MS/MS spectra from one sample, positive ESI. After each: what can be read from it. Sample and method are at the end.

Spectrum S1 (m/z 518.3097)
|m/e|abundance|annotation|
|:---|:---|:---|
|128.033|53|C3H7NNaO3+|
|130.052|7||
|133.063|8||
|147.079|14|C8H12NaO+|
|199.150|11|C15H19+|
|209.133|7||
|211.158|7||
|213.161|8||
|227.147|13||
|237.171|8||
|255.175|8||
|295.239|7||
|319.241|19||
|337.254|57||
|338.257|17||
|395.257|7||
|413.269|262||
|414.273|83||
|415.273|7||
|431.276|40||
|432.271|10||
|442.300|26|C27H40NO4+|
|443.298|9||
|456.313|21|C26H43NNaO4+|
|457.306|8||
|469.305|7||
|482.287|23||
|483.292|8||
|486.261|8||
|500.299|205|C27H43NNaO6+|
|501.301|60||
|502.318|9||
|503.389|10||
|504.260|19||
|505.267|17||
|518.310|1000|C27H45NNaO7+ (precursor)|
Interpretation: C27H45NNaO7+; most likely C27H45NO7 as [M+Na]+. No structure assigned. Class: Steroids and steroid derivatives. RT 4.3 min.

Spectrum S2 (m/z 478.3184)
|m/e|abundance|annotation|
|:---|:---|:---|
|105.068|107||
|106.050|469|C3H8NO3+|
|109.101|73||
|123.080|80||
|123.117|103||
|135.121|85||
|145.103|157|C11H13+|
|157.102|191|C12H13+|
|159.119|137|C12H15+|
|161.133|98|C12H17+|
|169.103|93|C13H13+|
|171.120|126||
|175.111|93||
|188.094|178|C8H14NO4+|
|199.149|168|C15H19+|
|201.170|88||
|209.134|184|C16H17+|
|210.138|83||
|211.147|142||
|213.165|256|C16H21+|
|225.168|109||
|227.146|381|C16H19O+|
|227.181|184|C17H23+|
|229.162|111|C16H21O+|
|243.176|92|C17H23O+|
|293.227|92||
|295.203|99||
|295.241|109||
|307.246|172||
|319.246|485|C24H31+|
|320.248|149||
|335.239|125||
|337.254|1000|C24H33O+|
|338.258|191||
|442.299|609|C27H40NO4+|
|443.302|94||
Interpretation: Neutral formula C27H45NO7 ([M+H-H2O]+); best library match Ser-CA, SMILES CC(CCC(=O)NC(CO)C(=O)O)C1CCC2C3C(O)CC4CC(O)CCC4(C)C3CC(O)C12C. Belongs to Lipids and lipid-like molecules > Steroids and steroid derivatives. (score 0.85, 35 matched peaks). RT 4.3 min.

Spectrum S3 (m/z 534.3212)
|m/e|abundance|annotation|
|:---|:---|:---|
|79.050|170||
|105.068|277||
|119.087|396|C9H11+|
|123.116|277||
|135.045|180|C8H7O2+|
|139.040|461|C7H7O3+|
|143.087|235|C11H11+|
|152.071|992|C8H10NO2+|
|153.077|153||
|157.104|145||
|159.119|228|C12H15+|
|163.040|162||
|181.051|604|C9H9O4+|
|183.121|220||
|198.079|1000|C9H12NO4+|
|199.082|208||
|199.150|166|C15H19+|
|201.168|155||
|209.133|371|C16H17+|
|211.152|358||
|213.166|541|C16H21+|
|215.183|147|C16H23+|
|223.150|182|C17H19+|
|227.146|595|C16H19O+|
|228.152|201||
|229.161|352|C16H21O+|
|237.170|166||
|253.203|151||
|255.180|161||
|280.127|294||
|295.211|361||
|319.243|570|C24H31+|
|320.247|302|C16H34NO5+|
|337.253|883|C24H33O+|
|338.256|304||
|534.320|195|C33H44NO5+ (precursor)|
Interpretation: Level 3: related to the [M+H-2H2O]+ ion of Ldopa-dca, CC(CCC(=O)NC(Cc1ccc(O)c(O)c1)C(=O)O)C1CCC2C3CCC4CC(O)CCC4(C)C3CC(O)C12C, with -H2 (-2.0157 Da). That gives C33H44NO5+. Treat the relationship as a lead only. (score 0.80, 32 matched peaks). RT 4.7 min.

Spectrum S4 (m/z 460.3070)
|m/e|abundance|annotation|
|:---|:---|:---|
|95.085|148||
|106.049|851|C3H8NO3+|
|107.084|141||
|109.101|129|C8H13+|
|133.103|115|C10H13+|
|143.086|152|C11H11+|
|145.103|226|C11H13+|
|147.119|180|C11H15+|
|157.103|151|C12H13+|
|159.117|221|C12H15+|
|161.134|118|C12H17+|
|171.115|181||
|173.133|140|C13H17+|
|185.134|126|C14H17+|
|188.093|227|C8H14NO4+|
|189.127|112||
|199.150|323|C15H19+|
|201.166|126|C15H21+|
|209.134|629|C16H17+|
|210.140|146||
|211.150|232|C16H19+|
|213.165|411|C16H21+|
|227.145|401|C16H19O+|
|227.181|134|C17H23+|
|229.162|163|C16H21O+|
|237.166|143|C18H21+|
|241.161|127|C17H21O+|
|241.200|145||
|295.210|234|C21H27O+|
|295.245|134|C22H31+|
|319.245|882|C24H31+|
|320.249|174||
|337.255|1000|C24H33O+|
|338.258|267||
|442.298|516|C27H40NO4+|
|443.300|216||
Interpretation: Composition C27H42NO5+; not identified further. Class: Steroids and steroid derivatives. RT 4.4 min.

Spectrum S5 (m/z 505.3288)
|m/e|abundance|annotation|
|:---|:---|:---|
|87.053|152||
|107.086|104|C8H11+|
|116.034|78|C4H6NO3+|
|123.083|68||
|125.098|68|C8H13O+|
|133.062|598|C4H9N2O3+|
|147.118|71|C11H15+|
|157.104|100||
|159.117|82|C12H15+|
|172.064|112||
|183.117|81|C14H15+|
|187.148|82|C14H19+|
|199.149|110|C15H19+|
|209.135|227|C16H17+|
|211.151|93|C16H19+|
|213.165|137|C16H21+|
|223.151|75|C17H19+|
|225.167|107|C17H21+|
|227.145|204|C16H19O+|
|229.163|112||
|237.166|94|C18H21+|
|241.161|73|C17H21O+|
|255.179|94||
|293.227|143||
|295.209|179|C21H27O+|
|295.244|70|C22H31+|
|296.245|73||
|319.245|409||
|320.251|151||
|337.255|1000|C24H33O+|
|338.259|276||
|339.262|71||
|355.263|99||
|452.285|222|C28H38NO4+|
|469.308|309|C28H41N2O4+|
|470.314|89||
Interpretation: Composition C28H45N2O6+; not identified further. Class: Steroids and steroid derivatives. RT 4.2 min.

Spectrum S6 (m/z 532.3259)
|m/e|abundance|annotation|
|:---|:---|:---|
|119.084|6||
|135.119|6||
|142.049|65|C4H9NNaO3+|
|148.063|12||
|157.103|11||
|209.132|10||
|225.163|6||
|230.103|10||
|241.197|6||
|319.243|26||
|337.253|38|C22H34NaO+|
|395.255|12||
|412.278|7||
|413.268|238||
|414.271|59||
|415.276|6||
|431.280|25||
|432.287|6||
|433.283|7||
|452.318|8||
|457.309|10||
|470.327|188|C27H45NNaO4+|
|471.327|61||
|478.290|7||
|484.306|23||
|486.255|15||
|488.321|18||
|496.301|21||
|497.301|6||
|504.263|34||
|514.317|83|C28H45NNaO6+|
|515.321|36||
|516.326|12||
|522.270|8||
|530.353|6||
|532.325|1000|C28H47NNaO7+ (precursor)|
Interpretation: [M+Na]+ of Thr-CA (C28H47NO7); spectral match. CC(O)C(NC(=O)CCC(C)C1CCC2C3C(O)CC4CC(O)CCC4(C)C3CC(O)C12C)C(=O)O. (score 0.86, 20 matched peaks). RT 4.5 min.

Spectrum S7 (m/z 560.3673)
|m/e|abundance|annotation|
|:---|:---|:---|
|110.071|420|C5H8N3+|
|112.086|26||
|130.095|42||
|144.094|34||
|158.094|41||
|159.118|54|C12H15+|
|170.093|1000|C7H12N3O2+|
|171.099|165||
|175.121|138||
|199.151|25|C15H19+|
|211.143|28||
|227.143|29|C11H19N2O3+|
|227.183|66||
|237.167|24|C18H21+|
|240.138|26||
|243.171|24|C12H23N2O3+|
|295.211|34||
|295.250|27||
|319.243|56|C24H31+|
|337.255|258|C24H33O+|
|338.260|30||
|374.267|25||
|492.324|24|C30H42N3O3+|
|494.343|178||
|506.340|400|C31H44N3O3+|
|507.340|56||
|514.360|42||
|524.349|310|C31H46N3O4+|
|525.355|85||
|526.360|47||
|527.353|29||
|529.379|29||
|542.358|309||
|543.365|83||
|547.382|126||
|560.370|805|C31H50N3O6+ (precursor)|
Interpretation: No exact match. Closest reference: His-CA, CC(CCC(=O)NC(Cc1c[nH]cn1)C(=O)O)C1CCC2C3C(O)CC4CC(O)CCC4(C)C3CC(O)C12C ([M+H]+ 546.3538), shifted by +14.0157 (+CH2). So [M+H]+ of C31H49N3O6. Reads as one more CH2 (methylated form or homolog). The link is tentative. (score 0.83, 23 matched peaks). RT 4.0 min.

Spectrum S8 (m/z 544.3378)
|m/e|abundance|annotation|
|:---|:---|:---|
|83.057|71||
|110.071|604|C5H8N3+|
|111.075|65||
|115.089|53||
|120.014|53||
|120.078|49|C3H10N3O2+|
|129.102|56|C6H13N2O+|
|143.087|59|C11H11+|
|156.078|1000|C6H10N3O2+|
|157.079|58|C10H9N2+|
|172.994|59||
|184.041|58|C11H6NO2+|
|225.140|66|C15H17N2+|
|227.118|49|C14H15N2O+|
|253.159|56||
|293.138|124||
|307.257|54||
|317.236|93|C17H33O5+|
|331.046|49||
|335.234|51|C19H31N2O3+|
|336.255|65|C20H34NO3+|
|369.208|59|C23H29O4+|
|436.265|58||
|444.305|81|C29H38N3O+|
|461.394|49||
|468.498|59||
|469.330|49||
|480.328|51|C29H42N3O3+|
|498.337|95|C29H44N3O4+|
|508.307|73||
|509.339|88||
|515.932|54||
|526.331|334|C30H44N3O5+|
|527.330|100||
|542.323|49||
|544.340|520|C30H46N3O6+ (precursor)|
Interpretation: C30H46N3O6+; most likely C30H45N3O6 as [M+H]+. No structure assigned. Class: Steroids and steroid derivatives. RT 3.4 min.
Ranked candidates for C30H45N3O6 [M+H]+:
  CC(CCC(=O)NC(Cc1cnc[nH]1)C(=O)O)C1CCC2C3C(=O)C(O)C4CC(O)CCC4(C)C3CCC12C (in silico) 0.12
  CC(CCC(=O)NC(Cc1cnc[nH]1)C(=O)O)C1CCC2C3C(=O)CC4CC(O)CCC4(C)C3CC(O)C12C (in silico) 0.07
  not listed 0.81

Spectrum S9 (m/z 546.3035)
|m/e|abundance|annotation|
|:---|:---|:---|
|134.046|8|C4H8NO4+|
|156.028|91|C4H7NNaO4+|
|157.033|8||
|175.118|12||
|209.135|9|C16H17+|
|227.143|9||
|319.245|13||
|337.252|27|C22H34NaO+|
|338.260|9||
|339.268|12||
|395.260|16||
|412.285|6||
|413.269|294||
|414.270|77||
|415.274|11||
|430.293|9||
|431.280|73||
|432.282|16||
|447.238|12||
|465.257|8||
|470.290|17||
|471.296|9||
|484.311|6||
|492.324|6||
|510.281|24||
|511.290|6||
|528.295|111|C28H43NNaO7+|
|529.300|32||
|530.306|9||
|531.400|8||
|544.264|17||
|546.304|1000|C28H45NNaO8+ (precursor)|
Interpretation: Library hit: Asp-CA; C28H45NO8; [M+Na]+; C(=O)(CCC(C)C1CCC2C3C(O)CC4CC(O)CCC4(C)C3CC(O)C12C)NC(CC(=O)O)C(=O)O. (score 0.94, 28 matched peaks). RT 4.4 min.

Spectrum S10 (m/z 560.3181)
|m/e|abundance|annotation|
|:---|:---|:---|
|148.061|11|C5H10NO4+|
|152.035|10|C7H6NO3+|
|170.045|40||
|209.140|5||
|230.105|6|C10H16NO5+|
|319.243|6||
|337.255|23||
|395.262|7||
|413.270|116||
|414.271|40||
|415.278|10||
|431.279|23|C24H40NaO5+|
|447.242|10||
|465.253|21||
|466.257|5||
|484.306|17||
|485.308|10||
|518.280|5||
|524.299|9||
|525.305|6||
|542.311|104|C29H45NNaO7+|
|543.313|37||
|544.312|10||
|558.279|7||
|560.320|1000|C29H47NNaO8+ (precursor)|
Interpretation: Neutral formula C29H47NO8 ([M+Na]+); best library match Glu-CA, SMILES CC(CCC(=O)NC(CCC(=O)O)C(=O)O)C1CCC2C3C(O)CC4CC(O)CCC4(C)C3CC(O)C12C. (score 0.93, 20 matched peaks). RT 4.4 min.

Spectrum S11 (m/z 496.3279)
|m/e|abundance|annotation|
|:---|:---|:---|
|88.038|156||
|106.049|254||
|133.102|62|C10H13+|
|142.054|72||
|145.102|60|C11H13+|
|147.116|89||
|159.117|116|C12H15+|
|161.133|53|C12H17+|
|169.102|91||
|187.116|59||
|199.149|68|C15H19+|
|209.137|221||
|211.152|145||
|213.166|118|C16H21+|
|225.165|96|C17H21+|
|227.147|184||
|227.182|68|C17H23+|
|229.163|63||
|255.175|85|C18H23O+|
|255.210|55||
|295.206|83||
|295.247|60||
|319.246|354|C24H31+|
|320.249|149||
|335.245|58||
|337.254|608|C24H33O+|
|338.257|346|C16H36NO6+|
|355.267|277|C24H35O2+|
|356.273|88||
|424.283|65||
|442.298|1000|C27H40NO4+|
|443.300|254||
|460.306|170|C27H42NO5+|
|461.313|84||
|478.316|68||
|496.331|154|C27H46NO7+ (precursor)|
Interpretation: Formula C27H45NO7, ion [M+H]+. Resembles Ser-CA (CC(CCC(=O)NC(CO)C(=O)O)C1CCC2C3C(O)CC4CC(O)CCC4(C)C3CC(O)C12C) but not peak for peak; possibly an isomer. Belongs to Lipids and lipid-like molecules > Steroids and steroid derivatives. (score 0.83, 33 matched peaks). RT 4.1 min.

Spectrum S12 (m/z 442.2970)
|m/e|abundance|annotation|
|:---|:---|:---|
|95.084|113||
|106.050|658||
|123.116|121||
|131.087|124|C10H11+|
|133.101|128|C10H13+|
|143.085|123||
|145.102|272|C11H13+|
|147.116|267||
|159.119|314|C12H15+|
|183.119|104|C14H15+|
|185.135|234|C14H17+|
|187.150|138||
|188.093|221||
|197.136|130||
|199.150|194|C15H19+|
|201.165|104|C15H21+|
|209.133|644|C16H17+|
|210.137|147||
|211.151|184|C16H19+|
|213.168|463||
|215.181|150|C16H23+|
|223.154|123||
|225.167|320|C17H21+|
|227.146|492|C16H19O+|
|227.179|357||
|229.163|181||
|237.166|104|C18H21+|
|241.196|124|C18H25+|
|243.179|102||
|295.206|158|C21H27O+|
|295.244|199|C22H31+|
|319.244|516|C24H31+|
|320.248|290||
|337.255|1000|C24H33O+|
|338.258|227||
|442.297|539|C27H40NO4+ (precursor)|
Interpretation: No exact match. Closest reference: Ala-CA, CC(NC(=O)CCC(C)C1CCC2C3C(O)CC4CC(O)CCC4(C)C3CC(O)C12C)C(=O)O ([M+H-2H2O]+ 444.3108), shifted by -2.0157 (-H2). That gives C27H40NO4+. Treat the relationship as a lead only. RT 4.4 min.

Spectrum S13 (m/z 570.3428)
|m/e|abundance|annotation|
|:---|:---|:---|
|107.087|67|C8H11+|
|133.101|66|C10H13+|
|139.041|82|C7H7O3+|
|145.103|68|C11H13+|
|152.072|511|C8H10NO2+|
|157.104|62||
|159.118|68|C12H15+|
|171.120|83||
|181.050|255|C9H9O4+|
|183.123|69||
|198.078|946|C9H12NO4+|
|199.084|110||
|199.151|122|C15H19+|
|209.134|250|C16H17+|
|210.140|57||
|211.150|71|C16H19+|
|213.167|179|C16H21+|
|225.167|89|C17H21+|
|227.146|214|C16H19O+|
|227.183|114|C17H23+|
|228.149|62||
|241.199|55|C18H25+|
|243.176|66|C17H23O+|
|255.179|60||
|280.120|212|C14H18NO5+|
|281.122|61||
|295.210|79|C21H27O+|
|295.244|70|C22H31+|
|309.259|75|C23H33+|
|319.245|371|C24H31+|
|320.248|112||
|337.255|1000|C24H33O+|
|338.258|238||
|355.263|95|C24H35O2+|
|534.324|477|C33H44NO5+|
|535.325|145||
Interpretation: Composition C33H48NO7+; not identified further. Class: Steroids and steroid derivatives. RT 4.7 min.

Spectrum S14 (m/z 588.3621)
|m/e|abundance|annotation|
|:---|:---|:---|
|137.069|17|C5H10N2NaO+|
|152.081|15|C5H11N3NaO+|
|181.058|8||
|198.087|74||
|337.256|13|C24H33O+|
|413.268|25||
|414.277|8||
|431.282|10||
|495.318|14||
|545.359|20|C29H50N2NaO6+|
|546.357|6||
|553.329|10||
|554.325|5||
|570.356|30|C30H49N3NaO6+|
|571.338|124|C30H48N2NaO7+|
|572.338|38|C29H47N3NaO7+|
|573.341|6||
|588.363|1000|C30H51N3NaO7+ (precursor)|
Interpretation: C30H51N3O7, seen as [M+Na]+. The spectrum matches Citrulline-CA, C(CCC(NC(=O)CCC(C)C1CCC2C3C(O)CC4CC(O)CCC4(C)C3CC(O)C12C)C(=O)O)NC(N)=O (MSI level 2). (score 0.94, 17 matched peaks). RT 4.2 min.

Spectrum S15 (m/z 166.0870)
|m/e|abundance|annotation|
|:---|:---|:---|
|77.037|30||
|79.050|67||
|84.960|166||
|93.068|138||
|96.053|30||
|103.054|714|C8H7+|
|104.057|41||
|105.044|24||
|107.048|85||
|109.992|21||
|120.082|1000|C8H10N+ phenylalanine immonium|
|121.085|112||
|133.976|20||
Interpretation: [M+H]+ of Phenylalanine (C9H11NO2); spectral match. NC(Cc1ccccc1)C(=O)O. Compound class: Carboxylic acids and derivatives. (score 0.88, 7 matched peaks). RT 1.9 min.

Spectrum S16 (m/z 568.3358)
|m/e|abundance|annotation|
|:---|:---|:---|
|95.058|9|C3H8N2Na+|
|110.071|76||
|132.054|18|C5H7N3Na+|
|156.078|138||
|157.083|10||
|160.046|12||
|178.061|146||
|213.165|10|C16H21+|
|319.248|13|C17H35O5+|
|337.255|23||
|338.259|15||
|412.299|12||
|413.270|53||
|414.272|18||
|431.280|258||
|432.283|86||
|433.282|13||
|446.266|17||
|449.292|27||
|492.324|50||
|493.322|22||
|494.332|12|C29H45NNaO4+|
|510.334|63||
|511.340|31||
|522.297|22|C28H41N3NaO5+|
|523.306|16||
|528.344|44||
|529.345|18||
|538.286|20||
|540.310|35|C28H43N3NaO6+|
|546.353|92||
|547.355|45||
|550.323|39||
|551.330|12||
|565.388|18||
|568.336|1000|C30H47N3NaO6+ (precursor)|
Interpretation: [M+Na]+, C30H47N3O6, CC(CCC(=O)NC(Cc1c[nH]cn1)C(=O)O)C1CCC2C3C(O)CC4CC(O)CCC4(C)C3CC(O)C12C, His-CA [level 2]. RT 3.8 min.

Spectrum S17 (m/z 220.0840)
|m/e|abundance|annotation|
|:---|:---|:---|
|82.026|69||
|84.043|1000||
|85.026|27||
|85.045|46||
|100.039|47|C4H6NO2+|
|102.054|28||
|112.076|76||
|128.033|30||
|128.071|358||
|130.050|127||
|146.011|25||
Interpretation: The ion is best explained as C9H10N5O2+. RT 2.5 min.

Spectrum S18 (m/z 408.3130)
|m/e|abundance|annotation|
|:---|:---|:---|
|100.075|214|C5H10NO+|
|105.070|133|C8H9+|
|107.084|197||
|140.108|182|C8H14NO+|
|143.086|146|C11H11+|
|145.102|128|C11H13+|
|159.118|234|C12H15+|
|171.118|125|C13H15+|
|183.119|190|C14H15+|
|187.148|112|C14H19+|
|197.132|112|C15H17+|
|199.151|222|C15H19+|
|203.144|149|C14H19O+|
|209.135|448|C16H17+|
|211.151|254|C16H19+|
|213.167|258|C16H21+|
|215.184|117||
|217.161|130|C15H21O+|
|225.166|112||
|227.148|392||
|227.185|194||
|228.152|96||
|229.156|134||
|241.154|133||
|241.198|107||
|255.210|115||
|281.189|101||
|295.246|194|C22H31+|
|309.257|168||
|319.242|608|C24H31+|
|320.244|158||
|336.272|114|C24H34N+|
|337.255|987|C24H33O+|
|338.260|138||
|354.280|1000|C24H36NO+|
|355.284|210||
Interpretation: C24H42NO4+; most likely C24H41NO4 as [M+H]+. No structure assigned. Class: Steroids and steroid derivatives. RT 4.6 min.
Ranked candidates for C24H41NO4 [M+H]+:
  CC(CCC(N)=O)C1CCC2C3C(O)CC4CC(O)CCC4(C)C3CC(O)C12C 0.45
  CC(CCC(=O)O)C1CCC2C3C(O)CC4CC(N)CCC4(C)C3CC(O)C12C 0.05
  not listed 0.50

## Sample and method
Mass spectrometer: maXis
Study design: Synthetic mixtures of conjugated bile acids were made by coupling bile acids with amino acids and analysed by LC-MS/MS to build reference spectra. These standards support reverse metabolomics searches of public data. There are no biological groups to compare.
Run details: material: synthetic conjugated bile acid mixture (bile acids CA, CDCA, DCA, HDCA, UDCA, muricholic acids with amino acids); run type: standard; method: maXis Q-ToF LC-MS/MS
Project: Synthetic Conjugated Bile Acid Mixtures qtof
Tags: bile acids, synthesis, standards
Accession: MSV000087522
